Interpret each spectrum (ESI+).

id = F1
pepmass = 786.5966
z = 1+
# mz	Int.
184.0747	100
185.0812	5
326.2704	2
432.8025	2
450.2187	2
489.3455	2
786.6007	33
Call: Lipid: PC 36:2 (C44H84NO8P, [M+H]+). Sum composition; the individual chains are not resolved. Elutes at 4.9 min.
Assigned peaks: m/z 786.6007 C44H85NO8P+ (precursor); m/z 185.0812 C9H13O4+

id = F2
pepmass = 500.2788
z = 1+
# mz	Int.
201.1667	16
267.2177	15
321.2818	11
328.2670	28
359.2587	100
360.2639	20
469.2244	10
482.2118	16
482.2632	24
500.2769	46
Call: LPE 20:5, C25H42NO7P, [M+H]+; lysophosphatidylethanolamine by its class-specific fragments. Elutes at 4.1 min.
Assigned peaks: m/z 500.2769 C25H43NO7P+ (precursor); m/z 482.2632 C25H41NO6P+ loss of H2O; m/z 359.2587 C23H35O3+ loss of C2H8NO4P; m/z 328.2670 C22H34NO+ loss of C3H9O6P; m/z 321.2818 C21H37O2+ loss of C4H6NO5P

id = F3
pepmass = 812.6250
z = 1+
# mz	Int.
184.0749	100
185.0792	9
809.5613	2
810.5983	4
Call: Likely formula C46H86NO8P ([M+H]+, ion C46H87NO8P+). Likely class: Glycerophospholipids. Estimated probability 0.97. Elutes at 5.9 min.

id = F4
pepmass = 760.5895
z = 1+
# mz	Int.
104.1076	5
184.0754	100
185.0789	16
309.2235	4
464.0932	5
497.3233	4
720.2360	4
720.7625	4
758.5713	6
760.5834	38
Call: [M+H]+ of PC 34:1, C42H82NO8P (rule-based lipid annotation). Elutes at 5.3 min.
Assigned peaks: m/z 760.5834 C42H83NO8P+ (precursor); m/z 497.3233 C24H50O8P+; m/z 104.1076 C5H14NO+

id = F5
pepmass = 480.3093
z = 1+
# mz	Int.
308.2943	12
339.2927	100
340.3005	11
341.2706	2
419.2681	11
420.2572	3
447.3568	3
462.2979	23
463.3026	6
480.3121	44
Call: LPE 18:1, C23H46NO7P, [M+H]+; lysophosphatidylethanolamine by its class-specific fragments. Elutes at 4.4 min.
Assigned peaks: m/z 480.3121 C23H47NO7P+ (precursor); m/z 462.2979 C23H45NO6P+ loss of H2O; m/z 339.2927 C21H39O3+ loss of C2H8NO4P; m/z 308.2943 C20H38NO+ loss of C3H9O6P

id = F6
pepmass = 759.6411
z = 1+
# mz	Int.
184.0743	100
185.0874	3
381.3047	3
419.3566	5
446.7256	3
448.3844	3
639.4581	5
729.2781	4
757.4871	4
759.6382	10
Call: [M+H]+ of SM 38:1;O2, C43H87N2O6P (rule-based lipid annotation). Elutes at 5.9 min.

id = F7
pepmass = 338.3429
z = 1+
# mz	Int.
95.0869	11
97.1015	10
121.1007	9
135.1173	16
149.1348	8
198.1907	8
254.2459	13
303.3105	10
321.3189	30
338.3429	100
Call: The ion is C22H44NO+. Estimated probability 0.93. Elutes at 5.9 min.
Assigned peaks: m/z 338.3429 C22H44NO+ (precursor); m/z 321.3189 C22H41O+ loss of NH3; m/z 254.2459 C16H32NO+ loss of C6H12; m/z 135.1173 C10H15+; m/z 121.1007 C9H13+; m/z 97.1015 C7H13+; m/z 95.0869 C7H11+

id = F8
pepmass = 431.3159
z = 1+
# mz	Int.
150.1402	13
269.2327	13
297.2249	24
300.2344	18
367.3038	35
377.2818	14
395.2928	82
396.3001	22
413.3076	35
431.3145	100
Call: The ion is C27H43O4+. Estimated probability 0.91. Elutes at 4.4 min.
Assigned peaks: m/z 431.3145 C27H43O4+ (precursor); m/z 413.3076 C27H41O3+ loss of H2O; m/z 395.2928 C27H39O2+ loss of 2 H2O; m/z 377.2818 C27H37O+ loss of 3 H2O; m/z 367.3038 C26H39O+ loss of CH2O2 + H2O

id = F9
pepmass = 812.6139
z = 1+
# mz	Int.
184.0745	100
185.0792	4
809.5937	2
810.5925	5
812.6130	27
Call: phosphatidylcholine; PC 38:3; C46H86NO8P; [M+H]+. Elutes at 5.8 min.

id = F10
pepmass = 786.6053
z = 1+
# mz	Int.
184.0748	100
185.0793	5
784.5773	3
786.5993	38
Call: [M+H]+ of PC 36:2, C44H84NO8P (rule-based lipid annotation). Elutes at 5.0 min.

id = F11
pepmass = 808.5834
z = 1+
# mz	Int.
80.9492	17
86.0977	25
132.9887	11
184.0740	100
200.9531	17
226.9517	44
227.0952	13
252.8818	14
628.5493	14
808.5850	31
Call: Fragments are those of a phosphatidylcholine. Mass fits PC 38:5, C46H82NO8P, as [M+H]+. Elutes at 7.5 min.
Assigned peaks: m/z 808.5850 C46H83NO8P+ (precursor); m/z 86.0977 C5H12N+

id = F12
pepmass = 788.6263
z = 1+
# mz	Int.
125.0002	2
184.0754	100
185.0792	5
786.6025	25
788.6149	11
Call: Likely formula C44H86NO8P ([M+H]+, ion C44H87NO8P+). Likely class: Glycerophospholipids. Estimated probability 0.96. Elutes at 5.6 min.

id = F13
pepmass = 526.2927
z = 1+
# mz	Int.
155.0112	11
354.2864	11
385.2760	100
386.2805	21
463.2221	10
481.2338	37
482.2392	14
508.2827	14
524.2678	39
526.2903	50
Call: [M+H]+ of LPE 22:6, C27H44NO7P (rule-based lipid annotation). Elutes at 4.2 min.
Assigned peaks: m/z 526.2903 C27H45NO7P+ (precursor); m/z 508.2827 C27H43NO6P+ loss of H2O; m/z 481.2338 C25H38O7P+ loss of C2H7N; m/z 463.2221 C25H36O6P+ loss of C2H9NO; m/z 385.2760 C25H37O3+ loss of C2H8NO4P

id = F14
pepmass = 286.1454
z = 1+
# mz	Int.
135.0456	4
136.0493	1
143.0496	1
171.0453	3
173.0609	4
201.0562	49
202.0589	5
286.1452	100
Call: C17H19NO3, seen as [M+H]+. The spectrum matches Piperine, O=C(C=CC=Cc1ccc2c(c1)OCO2)N1CCCCC1 (MSI level 2). Belongs to Alkaloids and derivatives. Elutes at 3.9 min.
Assigned peaks: m/z 286.1452 C17H20NO3+ (precursor); m/z 201.0562 C12H9O3+ (piece *C(=O)C=CC=Cc1ccc2c(c1)OCO2); m/z 173.0609 C11H9O2+ (piece *C=CC=Cc1ccc2c(c1)OCO2); m/z 171.0453 C11H7O2+ loss of C6H13NO; m/z 143.0496 C10H7O+ loss of C7H13NO2; m/z 135.0456 C8H7O2+ loss of C9H13NO

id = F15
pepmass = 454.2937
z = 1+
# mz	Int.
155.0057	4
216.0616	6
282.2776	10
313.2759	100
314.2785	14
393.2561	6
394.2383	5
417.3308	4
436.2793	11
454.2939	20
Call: LPE 16:0, C21H44NO7P, [M+H]+; lysophosphatidylethanolamine by its class-specific fragments. Elutes at 4.3 min.
Assigned peaks: m/z 454.2939 C21H45NO7P+ (precursor); m/z 436.2793 C21H43NO6P+ loss of H2O; m/z 394.2383 C18H37NO6P+ loss of C3H8O; m/z 313.2759 C19H37O3+ loss of C2H8NO4P; m/z 282.2776 C18H36NO+ loss of C3H9O6P; m/z 216.0616 C5H15NO6P+

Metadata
Source: Homo sapiens
Mass spectrometer: maXis
Study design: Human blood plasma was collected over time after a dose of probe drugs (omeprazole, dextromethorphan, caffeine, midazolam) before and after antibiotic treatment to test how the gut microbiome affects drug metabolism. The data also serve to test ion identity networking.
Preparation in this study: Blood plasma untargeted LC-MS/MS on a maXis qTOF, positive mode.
Clinical group: before antibiotics
Method: LC-MS/MS positive mode maXis
Material: blood plasma
Time: 300 min after dosing
Treatment: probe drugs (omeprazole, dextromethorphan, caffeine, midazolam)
Dataset: INN - Drug Metabolism Blood
MassIVE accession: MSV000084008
